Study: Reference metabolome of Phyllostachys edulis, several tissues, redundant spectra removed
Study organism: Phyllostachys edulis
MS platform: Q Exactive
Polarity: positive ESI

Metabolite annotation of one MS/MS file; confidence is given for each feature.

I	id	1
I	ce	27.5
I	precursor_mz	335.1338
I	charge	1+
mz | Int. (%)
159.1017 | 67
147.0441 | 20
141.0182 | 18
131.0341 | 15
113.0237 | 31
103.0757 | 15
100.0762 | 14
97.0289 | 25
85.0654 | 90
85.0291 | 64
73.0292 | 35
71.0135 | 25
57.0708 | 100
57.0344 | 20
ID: Ion formula C14H23O9+; adduct and structure open.
Peaks: m/z 57.0344 C3H5O+; m/z 57.0708 C4H9+; m/z 71.0135 C3H3O2+; m/z 73.0292 C3H5O2+; m/z 85.0291 C4H5O2+; m/z 85.0654 C5H9O+; m/z 97.0289 C5H5O2+; m/z 103.0757 C5H11O2+; m/z 113.0237 C5H5O3+; m/z 131.0341 C5H7O4+; m/z 141.0182 C6H5O4+; m/z 147.0441 C9H7O2+; m/z 159.1017 C8H15O3+

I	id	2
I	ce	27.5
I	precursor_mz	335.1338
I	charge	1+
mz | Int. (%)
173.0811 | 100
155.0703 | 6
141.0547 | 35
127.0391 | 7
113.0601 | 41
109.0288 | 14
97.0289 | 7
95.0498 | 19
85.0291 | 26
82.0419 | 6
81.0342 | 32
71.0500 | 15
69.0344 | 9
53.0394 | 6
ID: Ion C14H23O9+, likely [M+H]+ of C14H22O9; structure open.
Peaks: m/z 53.0394 C4H5+; m/z 69.0344 C4H5O+; m/z 71.0500 C4H7O+; m/z 81.0342 C5H5O+; m/z 85.0291 C4H5O2+; m/z 95.0498 C6H7O+; m/z 97.0289 C5H5O2+; m/z 109.0288 C6H5O2+; m/z 113.0601 C6H9O2+; m/z 127.0391 C6H7O3+; m/z 141.0547 C7H9O3+; m/z 155.0703 C8H11O3+; m/z 173.0811 C8H13O4+

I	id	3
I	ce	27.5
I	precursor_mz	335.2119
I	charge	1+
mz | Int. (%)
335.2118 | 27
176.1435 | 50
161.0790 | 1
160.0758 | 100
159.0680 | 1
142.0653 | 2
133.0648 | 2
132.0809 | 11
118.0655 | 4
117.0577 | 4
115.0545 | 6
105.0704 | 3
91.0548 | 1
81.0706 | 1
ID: Ion C22H27N2O+, likely [M+H]+ of C22H26N2O; structure open.
Peaks: m/z 115.0545 C9H7+; m/z 132.0809 C9H10N+; m/z 160.0758 C10H10NO+; m/z 176.1435 C12H18N+; m/z 335.2118 C22H27N2O+ (precursor)
Possible structures for C22H26N2O [M+H]+ (probability): 3-[2-(4-benzylpiperidin-1-yl)ethyl]-1H-indol-5-ol, Oc1ccc2[nH]cc(CCN3CCC(Cc4ccccc4)CC3)c2c1 0.13; C=CCCN(CCc1ccccc1)C(=O)C1CN1Cc1ccccc1 0.03; something else 0.84

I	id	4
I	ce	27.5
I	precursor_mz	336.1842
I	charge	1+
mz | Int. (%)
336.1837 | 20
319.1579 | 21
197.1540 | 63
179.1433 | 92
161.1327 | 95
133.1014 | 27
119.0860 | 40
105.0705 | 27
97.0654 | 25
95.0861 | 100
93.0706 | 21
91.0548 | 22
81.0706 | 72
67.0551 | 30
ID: Ion C15H30NO5S+, likely [M+H]+ of C15H29NO5S; structure open.
Peaks: m/z 67.0551 C5H7+; m/z 81.0706 C6H9+; m/z 91.0548 C7H7+; m/z 93.0706 C7H9+; m/z 95.0861 C7H11+; m/z 97.0654 C6H9O+; m/z 105.0705 C8H9+; m/z 119.0860 C9H11+; m/z 133.1014 C10H13+; m/z 161.1327 C12H17+; m/z 179.1433 C12H19O+; m/z 197.1540 C12H21O2+; m/z 319.1579 C15H27O5S+; m/z 336.1837 C15H30NO5S+ (precursor)

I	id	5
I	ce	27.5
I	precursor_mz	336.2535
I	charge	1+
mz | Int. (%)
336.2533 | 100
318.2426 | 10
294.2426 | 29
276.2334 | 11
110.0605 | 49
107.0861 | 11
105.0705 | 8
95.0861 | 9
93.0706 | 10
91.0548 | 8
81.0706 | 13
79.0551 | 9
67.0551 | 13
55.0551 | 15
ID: Ion formula C20H34NO3+; adduct and structure open.
Peaks: m/z 55.0551 C4H7+; m/z 67.0551 C5H7+; m/z 79.0551 C6H7+; m/z 81.0706 C6H9+; m/z 91.0548 C7H7+; m/z 93.0706 C7H9+; m/z 95.0861 C7H11+; m/z 105.0705 C8H9+; m/z 107.0861 C8H11+; m/z 110.0605 C6H8NO+; m/z 276.2334 C18H30NO+; m/z 294.2426 C18H32NO2+; m/z 318.2426 C20H32NO2+; m/z 336.2533 C20H34NO3+ (precursor)

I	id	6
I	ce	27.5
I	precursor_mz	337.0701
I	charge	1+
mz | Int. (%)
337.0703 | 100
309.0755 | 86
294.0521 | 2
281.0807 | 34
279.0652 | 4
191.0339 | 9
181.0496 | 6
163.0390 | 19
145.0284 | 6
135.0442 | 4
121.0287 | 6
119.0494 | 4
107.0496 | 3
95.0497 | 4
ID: Ion C19H13O6+, likely [M+H]+ of C19H12O6; structure open.
Peaks: m/z 119.0494 C8H7O+; m/z 121.0287 C7H5O2+; m/z 135.0442 C8H7O2+; m/z 145.0284 C9H5O2+; m/z 163.0390 C9H7O3+; m/z 191.0339 C10H7O4+; m/z 279.0652 C17H11O4+; m/z 281.0807 C17H13O4+; m/z 309.0755 C18H13O5+; m/z 337.0703 C19H13O6+ (precursor)

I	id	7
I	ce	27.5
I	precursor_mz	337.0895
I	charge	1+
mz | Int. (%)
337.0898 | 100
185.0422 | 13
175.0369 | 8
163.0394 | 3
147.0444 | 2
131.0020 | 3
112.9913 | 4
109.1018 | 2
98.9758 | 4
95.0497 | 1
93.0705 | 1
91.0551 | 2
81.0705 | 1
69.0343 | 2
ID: Ion C14H18NaO8+, likely [M+Na]+ of C14H18O8; structure open.
Peaks: m/z 69.0343 C4H5O+; m/z 81.0705 C6H9+; m/z 91.0551 C7H7+; m/z 93.0705 C7H9+; m/z 95.0497 C6H7O+; m/z 109.1018 C8H13+; m/z 147.0444 C9H7O2+; m/z 163.0394 C9H7O3+; m/z 175.0369 C8H8NaO3+; m/z 185.0422 C6H10NaO5+; m/z 337.0898 C14H18NaO8+ (precursor)

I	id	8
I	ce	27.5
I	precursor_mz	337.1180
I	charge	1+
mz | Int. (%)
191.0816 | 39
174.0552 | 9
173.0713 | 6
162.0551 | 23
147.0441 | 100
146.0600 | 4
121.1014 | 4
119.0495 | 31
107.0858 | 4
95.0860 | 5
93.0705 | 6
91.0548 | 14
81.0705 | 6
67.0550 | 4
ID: Ion formula C19H17N2O4+; adduct and structure open.
Peaks: m/z 81.0705 C6H9+; m/z 91.0548 C7H7+; m/z 93.0705 C7H9+; m/z 95.0860 C7H11+; m/z 119.0495 C8H7O+; m/z 146.0600 C9H8NO+; m/z 147.0441 C9H7O2+; m/z 162.0551 C9H8NO2+; m/z 173.0713 C10H9N2O+; m/z 174.0552 C10H8NO2+; m/z 191.0816 C10H11N2O2+

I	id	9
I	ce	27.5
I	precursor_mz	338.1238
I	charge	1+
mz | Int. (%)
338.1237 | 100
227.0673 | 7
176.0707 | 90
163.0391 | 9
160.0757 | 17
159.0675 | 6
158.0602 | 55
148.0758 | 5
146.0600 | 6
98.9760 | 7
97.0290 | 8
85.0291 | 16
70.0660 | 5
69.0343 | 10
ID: Ion formula C16H20NO7+; adduct and structure open.
Peaks: m/z 69.0343 C4H5O+; m/z 70.0660 C4H8N+; m/z 85.0291 C4H5O2+; m/z 97.0290 C5H5O2+; m/z 146.0600 C9H8NO+; m/z 148.0758 C9H10NO+; m/z 158.0602 C10H8NO+; m/z 160.0757 C10H10NO+; m/z 163.0391 C9H7O3+; m/z 176.0707 C10H10NO2+; m/z 338.1237 C16H20NO7+ (precursor)

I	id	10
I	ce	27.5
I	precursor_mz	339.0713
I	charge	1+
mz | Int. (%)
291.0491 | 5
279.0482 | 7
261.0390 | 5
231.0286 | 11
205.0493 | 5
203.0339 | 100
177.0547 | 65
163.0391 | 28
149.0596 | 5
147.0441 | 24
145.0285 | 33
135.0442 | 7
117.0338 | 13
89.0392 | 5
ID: Ion C15H15O9+, likely [M+H]+ of C15H14O9; structure open.
Peaks: m/z 89.0392 C7H5+; m/z 117.0338 C8H5O+; m/z 135.0442 C8H7O2+; m/z 145.0285 C9H5O2+; m/z 147.0441 C9H7O2+; m/z 149.0596 C9H9O2+; m/z 163.0391 C9H7O3+; m/z 177.0547 C10H9O3+; m/z 203.0339 C11H7O4+; m/z 205.0493 C11H9O4+; m/z 231.0286 C12H7O5+; m/z 261.0390 C13H9O6+

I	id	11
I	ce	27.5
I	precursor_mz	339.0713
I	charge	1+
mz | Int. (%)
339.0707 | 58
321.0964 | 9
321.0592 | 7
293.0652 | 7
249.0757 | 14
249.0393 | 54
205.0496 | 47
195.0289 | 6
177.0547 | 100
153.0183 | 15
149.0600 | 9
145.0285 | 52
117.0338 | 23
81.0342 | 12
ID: Ion C15H15O9+, likely [M+H]+ of C15H14O9; structure open.
Peaks: m/z 81.0342 C5H5O+; m/z 117.0338 C8H5O+; m/z 145.0285 C9H5O2+; m/z 149.0600 C9H9O2+; m/z 153.0183 C7H5O4+; m/z 177.0547 C10H9O3+; m/z 195.0289 C9H7O5+; m/z 205.0496 C11H9O4+; m/z 249.0393 C12H9O6+; m/z 249.0757 C13H13O5+; m/z 293.0652 C14H13O7+; m/z 339.0707 C15H15O9+ (precursor)

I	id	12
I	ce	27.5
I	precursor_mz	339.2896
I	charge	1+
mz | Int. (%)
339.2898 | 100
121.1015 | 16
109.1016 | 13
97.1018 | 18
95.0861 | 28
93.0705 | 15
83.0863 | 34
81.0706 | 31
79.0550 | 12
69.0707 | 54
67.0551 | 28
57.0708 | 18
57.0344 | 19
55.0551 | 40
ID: Ion C21H39O3+, likely [M+H-H2O]+ of C21H40O4; structure open. Likely class: Glycerolipids.
Peaks: m/z 55.0551 C4H7+; m/z 57.0344 C3H5O+; m/z 57.0708 C4H9+; m/z 67.0551 C5H7+; m/z 69.0707 C5H9+; m/z 79.0550 C6H7+; m/z 81.0706 C6H9+; m/z 83.0863 C6H11+; m/z 93.0705 C7H9+; m/z 95.0861 C7H11+; m/z 97.1018 C7H13+; m/z 109.1016 C8H13+; m/z 121.1015 C9H13+; m/z 339.2898 C21H39O3+ (precursor)

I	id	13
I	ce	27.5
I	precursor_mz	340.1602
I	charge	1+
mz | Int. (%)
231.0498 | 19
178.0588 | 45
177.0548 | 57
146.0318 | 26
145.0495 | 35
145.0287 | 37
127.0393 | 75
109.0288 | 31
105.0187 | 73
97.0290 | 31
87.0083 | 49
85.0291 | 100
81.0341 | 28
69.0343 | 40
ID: Ion C13H26NO9+, likely [M+NH4]+ of C13H22O9; structure open.
Peaks: m/z 69.0343 C4H5O+; m/z 81.0341 C5H5O+; m/z 85.0291 C4H5O2+; m/z 87.0083 C3H3O3+; m/z 97.0290 C5H5O2+; m/z 105.0187 C3H5O4+; m/z 109.0288 C6H5O2+; m/z 127.0393 C6H7O3+; m/z 145.0287 C9H5O2+; m/z 145.0495 C6H9O4+; m/z 177.0548 C10H9O3+
Possible structures for C13H22O9 [M+NH4]+ (probability): CCCCOC1OC(COC(=O)CC(=O)O)C(O)C(O)C1O (in silico) 0.11; CC(C)COC1OC(COC(=O)CC(=O)O)C(O)C(O)C1O (in silico) 0.03; something else 0.86

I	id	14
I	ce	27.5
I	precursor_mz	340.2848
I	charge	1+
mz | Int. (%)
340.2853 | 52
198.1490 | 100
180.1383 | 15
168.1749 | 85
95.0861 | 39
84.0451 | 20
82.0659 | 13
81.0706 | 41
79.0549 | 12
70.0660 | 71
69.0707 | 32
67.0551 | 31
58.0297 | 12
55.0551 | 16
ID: Ion formula C20H38NO3+; adduct and structure open.
Peaks: m/z 55.0551 C4H7+; m/z 58.0297 C2H4NO+; m/z 67.0551 C5H7+; m/z 69.0707 C5H9+; m/z 70.0660 C4H8N+; m/z 79.0549 C6H7+; m/z 81.0706 C6H9+; m/z 82.0659 C5H8N+; m/z 84.0451 C4H6NO+; m/z 95.0861 C7H11+; m/z 168.1749 C11H22N+; m/z 180.1383 C11H18NO+; m/z 198.1490 C11H20NO2+; m/z 340.2853 C20H38NO3+ (precursor)

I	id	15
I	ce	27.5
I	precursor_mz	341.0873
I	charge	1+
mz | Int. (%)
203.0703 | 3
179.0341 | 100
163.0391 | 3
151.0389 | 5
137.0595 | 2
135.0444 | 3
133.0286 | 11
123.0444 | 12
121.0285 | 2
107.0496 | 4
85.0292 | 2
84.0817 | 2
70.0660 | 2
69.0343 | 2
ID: [M+H]+, C15H16O9, O=c1ccc2cc(OC3OC(CO)C(O)C(O)C3O)c(O)cc2o1, Esculin [level 2] The isomer Cichoriin (O=c1ccc2cc(O)c(OC3OC(CO)C(O)C(O)C3O)cc2o1) fits about as well. Class: Phenylpropanoids and polyketides / Coumarins and derivatives.
Peaks: m/z 69.0343 C4H5O+; m/z 85.0292 C4H5O2+; m/z 123.0444 C7H7O2+; m/z 133.0286 C8H5O2+; m/z 135.0444 C8H7O2+; m/z 151.0389 C8H7O3+; m/z 179.0341 C9H7O4+

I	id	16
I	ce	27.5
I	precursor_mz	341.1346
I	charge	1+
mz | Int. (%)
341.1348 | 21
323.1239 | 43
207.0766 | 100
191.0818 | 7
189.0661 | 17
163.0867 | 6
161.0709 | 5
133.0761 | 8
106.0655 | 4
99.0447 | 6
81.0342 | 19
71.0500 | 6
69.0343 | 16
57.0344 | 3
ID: Ion C15H21N2O7+, likely [M+H]+ of C15H20N2O7; structure open.
Peaks: m/z 69.0343 C4H5O+; m/z 71.0500 C4H7O+; m/z 81.0342 C5H5O+; m/z 99.0447 C5H7O2+; m/z 133.0761 C8H9N2+; m/z 161.0709 C9H9N2O+; m/z 163.0867 C9H11N2O+; m/z 189.0661 C10H9N2O2+; m/z 191.0818 C10H11N2O2+; m/z 207.0766 C10H11N2O3+; m/z 323.1239 C15H19N2O6+; m/z 341.1348 C15H21N2O7+ (precursor)

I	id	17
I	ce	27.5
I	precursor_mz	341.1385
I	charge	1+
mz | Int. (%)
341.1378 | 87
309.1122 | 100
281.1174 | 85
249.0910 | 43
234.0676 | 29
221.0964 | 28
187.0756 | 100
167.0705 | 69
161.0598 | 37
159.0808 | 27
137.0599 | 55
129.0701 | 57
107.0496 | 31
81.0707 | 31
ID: Ion formula C20H21O5+; adduct and structure open.
Peaks: m/z 81.0707 C6H9+; m/z 107.0496 C7H7O+; m/z 129.0701 C10H9+; m/z 137.0599 C8H9O2+; m/z 159.0808 C11H11O+; m/z 161.0598 C10H9O2+; m/z 167.0705 C9H11O3+; m/z 187.0756 C12H11O2+; m/z 221.0964 C16H13O+; m/z 234.0676 C16H10O2+•; m/z 249.0910 C17H13O2+; m/z 281.1174 C18H17O3+; m/z 309.1122 C19H17O4+; m/z 341.1378 C20H21O5+ (precursor)

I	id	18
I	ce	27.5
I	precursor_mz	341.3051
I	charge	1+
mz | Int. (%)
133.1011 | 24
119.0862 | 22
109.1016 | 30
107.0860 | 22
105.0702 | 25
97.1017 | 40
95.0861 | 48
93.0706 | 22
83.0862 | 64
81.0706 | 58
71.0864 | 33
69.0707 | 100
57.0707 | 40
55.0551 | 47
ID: Ion formula C21H41O3+; adduct and structure open.
Peaks: m/z 55.0551 C4H7+; m/z 57.0707 C4H9+; m/z 69.0707 C5H9+; m/z 71.0864 C5H11+; m/z 81.0706 C6H9+; m/z 83.0862 C6H11+; m/z 93.0706 C7H9+; m/z 95.0861 C7H11+; m/z 97.1017 C7H13+; m/z 105.0702 C8H9+; m/z 107.0860 C8H11+; m/z 109.1016 C8H13+; m/z 119.0862 C9H11+; m/z 133.1011 C10H13+

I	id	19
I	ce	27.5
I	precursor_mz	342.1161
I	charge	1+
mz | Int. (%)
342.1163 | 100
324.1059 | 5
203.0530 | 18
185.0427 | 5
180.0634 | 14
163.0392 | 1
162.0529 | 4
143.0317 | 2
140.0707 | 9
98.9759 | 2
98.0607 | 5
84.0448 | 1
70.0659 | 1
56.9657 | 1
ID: Ion C13H21NNaO8+, likely [M+Na]+ of C13H21NO8; structure open.
Peaks: m/z 70.0659 C4H8N+; m/z 84.0448 C4H6NO+; m/z 98.0607 C5H8NO+; m/z 140.0707 C7H10NO2+; m/z 143.0317 C4H8NaO4+; m/z 162.0529 C7H9NNaO2+; m/z 163.0392 C9H7O3+; m/z 180.0634 C7H11NNaO3+; m/z 185.0427 C6H10NaO5+; m/z 203.0530 C6H12NaO6+; m/z 324.1059 C13H19NNaO7+; m/z 342.1163 C13H21NNaO8+ (precursor)

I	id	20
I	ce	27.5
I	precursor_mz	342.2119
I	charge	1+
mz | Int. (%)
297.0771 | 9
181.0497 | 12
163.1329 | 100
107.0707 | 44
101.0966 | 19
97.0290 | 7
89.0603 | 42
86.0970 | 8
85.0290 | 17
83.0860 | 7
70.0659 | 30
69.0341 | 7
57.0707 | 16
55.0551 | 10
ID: Ion formula C14H32NO8+; adduct and structure open. Likely class: Organooxygen compounds.
Peaks: m/z 55.0551 C4H7+; m/z 57.0707 C4H9+; m/z 69.0341 C4H5O+; m/z 83.0860 C6H11+; m/z 85.0290 C4H5O2+; m/z 89.0603 C4H9O2+; m/z 97.0290 C5H5O2+; m/z 101.0966 C6H13O+; m/z 107.0707 C4H11O3+; m/z 163.1329 C8H19O3+; m/z 181.0497 C9H9O4+
